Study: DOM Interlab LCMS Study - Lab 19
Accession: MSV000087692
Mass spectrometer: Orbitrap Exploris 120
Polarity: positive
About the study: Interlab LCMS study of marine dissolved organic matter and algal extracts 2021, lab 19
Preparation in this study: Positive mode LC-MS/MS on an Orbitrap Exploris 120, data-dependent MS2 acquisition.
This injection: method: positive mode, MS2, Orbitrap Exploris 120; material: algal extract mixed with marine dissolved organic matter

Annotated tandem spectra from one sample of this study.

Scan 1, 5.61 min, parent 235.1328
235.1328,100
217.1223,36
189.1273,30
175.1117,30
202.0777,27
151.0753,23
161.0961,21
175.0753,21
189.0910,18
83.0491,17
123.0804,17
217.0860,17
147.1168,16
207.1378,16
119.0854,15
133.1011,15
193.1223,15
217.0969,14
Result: The ion is C14H19O3+. Estimated probability 1.00.
Peaks: 235.1328 precursor; 217.1223 C14H17O2+; 207.1378 C13H19O2+; 193.1223 C12H17O2+; 189.1273 C13H17O+; 189.0910 C12H13O2+; 175.1117 C12H15O+; 175.0753 C11H11O2+; 161.0961 C11H13O+; 151.0753 C9H11O2+; 147.1168 C11H15+; 133.1011 C10H13+; 119.0854 C9H11+; 83.0491 C5H7O+

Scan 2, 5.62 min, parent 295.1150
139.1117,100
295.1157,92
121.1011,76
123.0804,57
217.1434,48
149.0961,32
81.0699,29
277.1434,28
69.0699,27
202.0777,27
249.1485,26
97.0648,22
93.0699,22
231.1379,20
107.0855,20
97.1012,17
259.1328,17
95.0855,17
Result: The ion is C13H20NaO6+. This ion alone may not settle the call. Estimated probability 0.98.
Peaks: 295.1157 precursor; 149.0961 C10H13O+; 139.1117 C9H15O+; 107.0855 C8H11+; 97.1012 C7H13+; 97.0648 C6H9O+; 95.0855 C7H11+; 93.0699 C7H9+; 81.0699 C6H9+; 69.0699 C5H9+

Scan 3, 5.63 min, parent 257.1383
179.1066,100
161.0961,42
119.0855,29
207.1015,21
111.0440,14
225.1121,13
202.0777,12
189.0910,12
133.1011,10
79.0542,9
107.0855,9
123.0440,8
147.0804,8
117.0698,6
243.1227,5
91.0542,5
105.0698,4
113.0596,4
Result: Ion C13H21O5+, likely [M+H]+ of C13H20O5; structure open. Estimated probability 0.96.
Peaks: 243.1227 C12H19O5+; 225.1121 C12H17O4+; 207.1015 C12H15O3+; 189.0910 C12H13O2+; 179.1066 C11H15O2+; 161.0961 C11H13O+; 147.0804 C10H11O+; 133.1011 C10H13+; 123.0440 C7H7O2+; 119.0855 C9H11+; 117.0698 C9H9+; 113.0596 C6H9O2+; 111.0440 C6H7O2+; 107.0855 C8H11+; 105.0698 C8H9+; 91.0542 C7H7+; 79.0542 C6H7+

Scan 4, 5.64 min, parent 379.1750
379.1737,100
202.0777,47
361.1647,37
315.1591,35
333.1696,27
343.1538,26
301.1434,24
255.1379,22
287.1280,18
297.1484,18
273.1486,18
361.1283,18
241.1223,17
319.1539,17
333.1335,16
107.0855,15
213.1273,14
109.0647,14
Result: Ion C20H27O7+, likely [M+H]+ of C20H26O7; structure open. Estimated probability 0.90.
Peaks: 379.1737 precursor; 361.1647 C20H25O6+; 343.1538 C20H23O5+; 333.1696 C19H25O5+; 333.1335 C18H21O6+; 319.1539 C18H23O5+; 315.1591 C19H23O4+; 301.1434 C18H21O4+; 297.1484 C19H21O3+; 287.1280 C17H19O4+; 273.1486 C17H21O3+; 255.1379 C17H19O2+; 241.1223 C16H17O2+; 213.1273 C15H17O+; 109.0647 C7H9O+; 107.0855 C8H11+

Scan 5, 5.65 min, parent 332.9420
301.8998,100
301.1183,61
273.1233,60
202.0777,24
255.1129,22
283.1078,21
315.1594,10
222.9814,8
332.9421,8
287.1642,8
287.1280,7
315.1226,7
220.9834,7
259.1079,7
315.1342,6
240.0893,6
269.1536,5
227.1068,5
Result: Unassigned.

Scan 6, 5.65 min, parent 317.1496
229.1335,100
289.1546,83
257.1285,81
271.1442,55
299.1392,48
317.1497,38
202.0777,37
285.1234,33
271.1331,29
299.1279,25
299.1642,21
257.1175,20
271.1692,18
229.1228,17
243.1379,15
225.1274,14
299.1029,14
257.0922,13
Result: The ion is C17H21N2O4+. Estimated probability 0.99.
Peaks: 317.1497 precursor; 299.1392 C17H19N2O3+; 289.1546 C16H21N2O3+; 285.1234 C16H17N2O3+; 271.1442 C16H19N2O2+; 257.1285 C15H17N2O2+; 257.1175 C16H17O3+; 257.0922 C14H13N2O3+; 243.1379 C16H19O2+; 229.1335 C14H17N2O+; 229.1228 C15H17O2+; 225.1274 C16H17O+

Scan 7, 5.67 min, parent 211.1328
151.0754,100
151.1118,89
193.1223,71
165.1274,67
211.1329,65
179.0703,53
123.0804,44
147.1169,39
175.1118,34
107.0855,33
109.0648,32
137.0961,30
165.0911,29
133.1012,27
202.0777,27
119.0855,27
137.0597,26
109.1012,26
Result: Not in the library, but it fragments like Methyl jasmonate (CCC=CCC1C(=O)CCC1CC(=O)OC) offset by -14.0157 = -CH2. (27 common, 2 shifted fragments) Formula C12H18O3, [M+H]+. The scaffold is a hypothesis.
Peaks: 211.1329 precursor; 193.1223 C12H17O2+; 175.1118 C12H15O+; 165.1274 C11H17O+; 165.0911 C10H13O2+; 151.1118 C10H15O+; 151.0754 C9H11O2+; 147.1169 C11H15+; 137.0597 C8H9O2+; 133.1012 C10H13+; 119.0855 C9H11+; 109.1012 C8H13+; 109.0648 C7H9O+; 107.0855 C8H11+

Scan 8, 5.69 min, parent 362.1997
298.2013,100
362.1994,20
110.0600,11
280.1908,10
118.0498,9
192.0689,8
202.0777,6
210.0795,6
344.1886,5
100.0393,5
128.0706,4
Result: Formula only (level 4): C17H31NO5S, [M+H]+.
Peaks: 362.1994 precursor; 344.1886 C17H30NO4S+; 298.2013 C16H28NO4+; 280.1908 C16H26NO3+; 210.0795 C7H16NO4S+; 192.0689 C7H14NO3S+; 128.0706 C6H10NO2+; 118.0498 C4H8NO3+; 110.0600 C6H8NO+; 100.0393 C4H6NO2+

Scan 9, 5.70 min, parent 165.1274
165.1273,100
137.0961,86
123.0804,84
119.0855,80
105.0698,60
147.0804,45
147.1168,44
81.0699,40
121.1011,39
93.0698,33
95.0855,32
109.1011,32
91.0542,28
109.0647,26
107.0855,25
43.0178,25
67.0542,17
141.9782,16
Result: The ion is C11H17O+. Likely class: Organooxygen compounds. Estimated probability 1.00. May be an in-source fragment of 7.
Peaks: 165.1273 precursor; 147.1168 C11H15+; 119.0855 C9H11+; 109.1011 C8H13+; 109.0647 C7H9O+; 107.0855 C8H11+; 105.0698 C8H9+; 95.0855 C7H11+; 93.0698 C7H9+; 91.0542 C7H7+; 81.0699 C6H9+; 67.0542 C5H7+; 43.0178 C2H3O+

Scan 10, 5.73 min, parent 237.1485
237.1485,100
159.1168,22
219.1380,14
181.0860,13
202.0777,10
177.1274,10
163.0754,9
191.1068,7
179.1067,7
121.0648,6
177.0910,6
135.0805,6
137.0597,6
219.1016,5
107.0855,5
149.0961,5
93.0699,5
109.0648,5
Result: The ion is C14H21O3+. Estimated probability 1.00.
Peaks: 237.1485 precursor; 219.1380 C14H19O2+; 191.1068 C12H15O2+; 181.0860 C10H13O3+; 179.1067 C11H15O2+; 177.1274 C12H17O+; 177.0910 C11H13O2+; 163.0754 C10H11O2+; 159.1168 C12H15+; 149.0961 C10H13O+; 137.0597 C8H9O2+; 135.0805 C9H11O+; 121.0648 C8H9O+; 109.0648 C7H9O+; 107.0855 C8H11+; 93.0699 C7H9+

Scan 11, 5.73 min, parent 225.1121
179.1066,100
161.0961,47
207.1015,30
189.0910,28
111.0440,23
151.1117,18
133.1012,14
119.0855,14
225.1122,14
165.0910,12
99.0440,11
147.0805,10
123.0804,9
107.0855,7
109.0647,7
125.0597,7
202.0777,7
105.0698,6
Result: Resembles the [M+H]+ spectrum of a known compound (CC(C(=O)O)=C1CCC2(C)CCC(O)C(C)C2C1=O, m/z 267.1591); the precursor differs by -C3H6. (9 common, 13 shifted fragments) So [M+H]+ of C12H16O4. The link is tentative.
Peaks: 225.1122 precursor; 207.1015 C12H15O3+; 189.0910 C12H13O2+; 179.1066 C11H15O2+; 165.0910 C10H13O2+; 161.0961 C11H13O+; 151.1117 C10H15O+; 147.0805 C10H11O+; 133.1012 C10H13+; 119.0855 C9H11+; 109.0647 C7H9O+; 107.0855 C8H11+; 105.0698 C8H9+

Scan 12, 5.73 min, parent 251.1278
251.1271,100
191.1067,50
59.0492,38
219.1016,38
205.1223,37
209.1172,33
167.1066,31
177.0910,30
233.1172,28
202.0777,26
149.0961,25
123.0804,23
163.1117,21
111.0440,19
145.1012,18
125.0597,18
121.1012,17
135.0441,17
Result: The ion is C14H19O4+. Estimated probability 1.00.
Peaks: 251.1271 precursor; 233.1172 C14H17O3+; 219.1016 C13H15O3+; 209.1172 C12H17O3+; 205.1223 C13H17O2+; 191.1067 C12H15O2+; 177.0910 C11H13O2+; 167.1066 C10H15O2+; 163.1117 C11H15O+; 149.0961 C10H13O+; 145.1012 C11H13+; 135.0441 C8H7O2+; 125.0597 C7H9O2+; 111.0440 C6H7O2+; 59.0492 C3H7O+

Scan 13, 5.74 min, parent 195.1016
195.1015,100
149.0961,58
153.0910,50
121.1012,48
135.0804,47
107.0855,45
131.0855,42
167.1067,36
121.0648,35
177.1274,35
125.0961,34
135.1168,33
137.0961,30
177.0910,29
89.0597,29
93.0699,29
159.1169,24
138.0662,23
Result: The ion is C11H15O3+. Estimated probability 1.00.
Peaks: 195.1015 precursor; 177.0910 C11H13O2+; 167.1067 C10H15O2+; 153.0910 C9H13O2+; 149.0961 C10H13O+; 135.0804 C9H11O+; 131.0855 C10H11+; 125.0961 C8H13O+; 121.0648 C8H9O+; 107.0855 C8H11+; 93.0699 C7H9+

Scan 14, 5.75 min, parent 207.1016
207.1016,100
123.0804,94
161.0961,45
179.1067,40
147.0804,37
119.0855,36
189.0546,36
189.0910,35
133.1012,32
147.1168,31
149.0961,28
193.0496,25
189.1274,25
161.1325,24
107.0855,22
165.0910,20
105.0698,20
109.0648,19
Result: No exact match. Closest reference: 1,2-Dihydro-alpha-santonin, CC1=C2C3OC(=O)C(C)C3CCC2(C)CCC1=O ([M+H]+ 249.1485), shifted by -42.0470 (-C3H6). 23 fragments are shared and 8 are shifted. So [M+H]+ of C12H14O3. The formula is firmer than the structure. Possibly an in-source product of 11.
Peaks: 207.1016 precursor; 189.0910 C12H13O2+; 179.1067 C11H15O2+; 165.0910 C10H13O2+; 161.0961 C11H13O+; 147.0804 C10H11O+; 133.1012 C10H13+; 119.0855 C9H11+; 109.0648 C7H9O+; 107.0855 C8H11+; 105.0698 C8H9+

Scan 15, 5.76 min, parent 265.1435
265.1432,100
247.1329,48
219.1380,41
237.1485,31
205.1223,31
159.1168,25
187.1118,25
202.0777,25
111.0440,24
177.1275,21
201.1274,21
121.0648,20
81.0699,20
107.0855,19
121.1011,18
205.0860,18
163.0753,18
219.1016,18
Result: The ion is C15H21O4+. Estimated probability 1.00.
Peaks: 265.1432 precursor; 247.1329 C15H19O3+; 237.1485 C14H21O3+; 219.1380 C14H19O2+; 219.1016 C13H15O3+; 205.1223 C13H17O2+; 205.0860 C12H13O3+; 201.1274 C14H17O+; 187.1118 C13H15O+; 177.1275 C12H17O+; 163.0753 C10H11O2+; 159.1168 C12H15+; 121.0648 C8H9O+; 111.0440 C6H7O2+; 107.0855 C8H11+; 81.0699 C6H9+

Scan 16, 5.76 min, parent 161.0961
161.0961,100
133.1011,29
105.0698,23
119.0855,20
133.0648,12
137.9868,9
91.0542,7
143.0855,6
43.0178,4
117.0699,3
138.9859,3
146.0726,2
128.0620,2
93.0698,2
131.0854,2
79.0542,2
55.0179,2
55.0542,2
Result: The ion is C11H13O+. Estimated probability 1.00. Possibly an in-source product of 11.
Peaks: 161.0961 precursor; 143.0855 C11H11+; 133.1011 C10H13+; 133.0648 C9H9O+; 131.0854 C10H11+; 119.0855 C9H11+; 117.0699 C9H9+; 105.0698 C8H9+; 93.0698 C7H9+; 91.0542 C7H7+; 79.0542 C6H7+; 55.0542 C4H7+; 55.0179 C3H3O+; 43.0178 C2H3O+

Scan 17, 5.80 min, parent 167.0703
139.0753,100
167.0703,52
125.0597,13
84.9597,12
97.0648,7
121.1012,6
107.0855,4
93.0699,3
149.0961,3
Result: The ion is C9H11O3+. Estimated probability 1.00.
Peaks: 167.0703 precursor; 139.0753 C8H11O2+; 125.0597 C7H9O2+; 97.0648 C6H9O+

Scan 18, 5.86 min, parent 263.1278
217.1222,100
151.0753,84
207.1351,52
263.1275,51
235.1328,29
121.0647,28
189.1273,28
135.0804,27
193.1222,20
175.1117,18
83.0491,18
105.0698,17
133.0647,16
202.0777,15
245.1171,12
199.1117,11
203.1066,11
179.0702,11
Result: The ion is C15H19O4+. Estimated probability 1.00.
Peaks: 263.1275 precursor; 245.1171 C15H17O3+; 235.1328 C14H19O3+; 217.1222 C14H17O2+; 203.1066 C13H15O2+; 199.1117 C14H15O+; 193.1222 C12H17O2+; 189.1273 C13H17O+; 179.0702 C10H11O3+; 175.1117 C12H15O+; 151.0753 C9H11O2+; 135.0804 C9H11O+; 133.0647 C9H9O+; 121.0647 C8H9O+; 105.0698 C8H9+; 83.0491 C5H7O+

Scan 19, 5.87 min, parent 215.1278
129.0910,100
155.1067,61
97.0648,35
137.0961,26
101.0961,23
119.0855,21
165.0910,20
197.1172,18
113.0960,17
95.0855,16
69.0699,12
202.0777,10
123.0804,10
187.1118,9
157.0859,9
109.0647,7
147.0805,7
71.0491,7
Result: The ion is C11H19O4+. Estimated probability 0.99.
Peaks: 197.1172 C11H17O3+; 165.0910 C10H13O2+; 157.0859 C8H13O3+; 155.1067 C9H15O2+; 147.0805 C10H11O+; 129.0910 C7H13O2+; 119.0855 C9H11+; 113.0960 C7H13O+; 109.0647 C7H9O+; 101.0961 C6H13O+; 97.0648 C6H9O+; 95.0855 C7H11+; 71.0491 C4H7O+; 69.0699 C5H9+

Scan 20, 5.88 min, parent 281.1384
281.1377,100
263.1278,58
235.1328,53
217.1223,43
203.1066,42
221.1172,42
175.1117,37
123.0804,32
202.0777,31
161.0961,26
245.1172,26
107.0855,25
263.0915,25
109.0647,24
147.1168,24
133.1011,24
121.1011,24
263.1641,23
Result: Ion C15H21O5+, likely [M+H]+ of C15H20O5; structure open. Estimated probability 0.87.
Peaks: 281.1377 precursor; 263.1278 C15H19O4+; 245.1172 C15H17O3+; 235.1328 C14H19O3+; 221.1172 C13H17O3+; 217.1223 C14H17O2+; 203.1066 C13H15O2+; 175.1117 C12H15O+; 161.0961 C11H13O+; 147.1168 C11H15+; 133.1011 C10H13+; 109.0647 C7H9O+; 107.0855 C8H11+

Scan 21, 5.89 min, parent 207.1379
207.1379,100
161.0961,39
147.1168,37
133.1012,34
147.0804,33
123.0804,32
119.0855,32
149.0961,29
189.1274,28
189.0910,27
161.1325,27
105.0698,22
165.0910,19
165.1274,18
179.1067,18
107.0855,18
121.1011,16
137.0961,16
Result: The ion is C13H19O2+. Estimated probability 1.00. Co-elutes with 18, which gives this ion as a fragment: possibly formed in the source.
Peaks: 207.1379 precursor; 189.1274 C13H17O+; 179.1067 C11H15O2+; 165.1274 C11H17O+; 165.0910 C10H13O2+; 161.1325 C12H17+; 161.0961 C11H13O+; 149.0961 C10H13O+; 147.1168 C11H15+; 147.0804 C10H11O+; 133.1012 C10H13+; 119.0855 C9H11+; 107.0855 C8H11+; 105.0698 C8H9+

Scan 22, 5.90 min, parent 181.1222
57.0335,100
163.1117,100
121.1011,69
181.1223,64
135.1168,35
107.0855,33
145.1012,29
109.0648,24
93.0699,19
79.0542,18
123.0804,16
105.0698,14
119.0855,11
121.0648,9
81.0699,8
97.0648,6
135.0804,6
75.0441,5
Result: The ion is C11H17O2+. Likely class: Benzofurans. Estimated probability 1.00.
Peaks: 181.1223 precursor; 163.1117 C11H15O+; 145.1012 C11H13+; 135.1168 C10H15+; 135.0804 C9H11O+; 121.0648 C8H9O+; 119.0855 C9H11+; 109.0648 C7H9O+; 107.0855 C8H11+; 105.0698 C8H9+; 97.0648 C6H9O+; 93.0699 C7H9+; 81.0699 C6H9+; 79.0542 C6H7+; 75.0441 C3H7O2+; 57.0335 C3H5O+

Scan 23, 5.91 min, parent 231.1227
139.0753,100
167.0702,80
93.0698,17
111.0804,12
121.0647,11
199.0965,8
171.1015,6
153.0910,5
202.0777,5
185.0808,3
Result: Ion C11H19O5+, likely [M+H]+ of C11H18O5; structure open. Estimated probability 0.99.
Peaks: 199.0965 C10H15O4+; 171.1015 C9H15O3+; 167.0702 C9H11O3+; 153.0910 C9H13O2+; 139.0753 C8H11O2+; 121.0647 C8H9O+; 111.0804 C7H11O+; 93.0698 C7H9+
Ranked candidates for C11H18O5 [M+H]+: dimethyl 4-oxononanedioate, COC(=O)CCCCC(=O)CCC(=O)OC (0.18); other (0.82)

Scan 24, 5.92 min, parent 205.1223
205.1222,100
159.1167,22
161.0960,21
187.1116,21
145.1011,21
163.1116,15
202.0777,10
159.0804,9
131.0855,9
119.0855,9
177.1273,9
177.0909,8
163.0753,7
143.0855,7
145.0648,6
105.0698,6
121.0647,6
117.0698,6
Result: The ion is C13H17O2+. Estimated probability 1.00.
Peaks: 205.1222 precursor; 187.1116 C13H15O+; 177.1273 C12H17O+; 177.0909 C11H13O2+; 163.1116 C11H15O+; 163.0753 C10H11O2+; 161.0960 C11H13O+; 159.1167 C12H15+; 159.0804 C11H11O+; 145.1011 C11H13+; 145.0648 C10H9O+; 143.0855 C11H11+; 131.0855 C10H11+; 121.0647 C8H9O+; 119.0855 C9H11+; 117.0698 C9H9+; 105.0698 C8H9+

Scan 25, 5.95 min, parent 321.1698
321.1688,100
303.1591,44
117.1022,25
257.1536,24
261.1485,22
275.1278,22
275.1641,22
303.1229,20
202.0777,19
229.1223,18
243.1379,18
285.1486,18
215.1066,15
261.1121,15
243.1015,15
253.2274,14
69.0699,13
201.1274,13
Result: The ion is C18H25O5+. Estimated probability 0.96.
Peaks: 321.1688 precursor; 303.1591 C18H23O4+; 285.1486 C18H21O3+; 275.1641 C17H23O3+; 275.1278 C16H19O4+; 261.1485 C16H21O3+; 261.1121 C15H17O4+; 257.1536 C17H21O2+; 243.1379 C16H19O2+; 243.1015 C15H15O3+; 229.1223 C15H17O2+; 215.1066 C14H15O2+; 201.1274 C14H17O+; 69.0699 C5H9+

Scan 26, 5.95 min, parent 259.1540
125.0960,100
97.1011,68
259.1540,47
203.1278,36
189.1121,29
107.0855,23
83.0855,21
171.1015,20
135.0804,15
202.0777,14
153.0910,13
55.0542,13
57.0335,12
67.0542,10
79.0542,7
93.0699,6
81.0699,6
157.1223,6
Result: The ion is C13H23O5+. Likely class: Fatty Acyls. Estimated probability 1.00.
Peaks: 259.1540 precursor; 203.1278 C10H19O4+; 189.1121 C9H17O4+; 171.1015 C9H15O3+; 157.1223 C9H17O2+; 153.0910 C9H13O2+; 135.0804 C9H11O+; 125.0960 C8H13O+; 107.0855 C8H11+; 97.1011 C7H13+; 93.0699 C7H9+; 83.0855 C6H11+; 81.0699 C6H9+; 79.0542 C6H7+; 67.0542 C5H7+; 57.0335 C3H5O+; 55.0542 C4H7+

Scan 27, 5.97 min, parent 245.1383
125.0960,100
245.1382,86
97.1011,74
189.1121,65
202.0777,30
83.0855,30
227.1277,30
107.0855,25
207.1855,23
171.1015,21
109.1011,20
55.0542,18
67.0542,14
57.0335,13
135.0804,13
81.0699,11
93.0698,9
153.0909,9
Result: The ion is C12H21O5+. Estimated probability 1.00.
Peaks: 245.1382 precursor; 227.1277 C12H19O4+; 189.1121 C9H17O4+; 171.1015 C9H15O3+; 153.0909 C9H13O2+; 135.0804 C9H11O+; 125.0960 C8H13O+; 109.1011 C8H13+; 107.0855 C8H11+; 97.1011 C7H13+; 93.0698 C7H9+; 83.0855 C6H11+; 81.0699 C6H9+; 67.0542 C5H7+; 57.0335 C3H5O+; 55.0542 C4H7+

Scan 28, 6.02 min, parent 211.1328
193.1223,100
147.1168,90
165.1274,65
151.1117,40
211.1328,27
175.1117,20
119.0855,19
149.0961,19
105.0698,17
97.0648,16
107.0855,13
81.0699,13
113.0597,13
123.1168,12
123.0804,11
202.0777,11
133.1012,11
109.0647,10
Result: The ion is C12H19O3+. Estimated probability 1.00.
Peaks: 211.1328 precursor; 193.1223 C12H17O2+; 175.1117 C12H15O+; 165.1274 C11H17O+; 151.1117 C10H15O+; 149.0961 C10H13O+; 147.1168 C11H15+; 133.1012 C10H13+; 123.1168 C9H15+; 119.0855 C9H11+; 113.0597 C6H9O2+; 109.0647 C7H9O+; 107.0855 C8H11+; 105.0698 C8H9+; 97.0648 C6H9O+; 81.0699 C6H9+

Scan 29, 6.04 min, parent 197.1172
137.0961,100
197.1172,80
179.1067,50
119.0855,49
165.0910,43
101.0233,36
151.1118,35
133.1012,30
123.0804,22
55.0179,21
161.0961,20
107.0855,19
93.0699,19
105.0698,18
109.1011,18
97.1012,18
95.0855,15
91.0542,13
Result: The ion is C11H17O3+. Estimated probability 1.00.
Peaks: 197.1172 precursor; 179.1067 C11H15O2+; 165.0910 C10H13O2+; 161.0961 C11H13O+; 151.1118 C10H15O+; 133.1012 C10H13+; 119.0855 C9H11+; 109.1011 C8H13+; 107.0855 C8H11+; 105.0698 C8H9+; 101.0233 C4H5O3+; 97.1012 C7H13+; 95.0855 C7H11+; 93.0699 C7H9+; 91.0542 C7H7+; 55.0179 C3H3O+
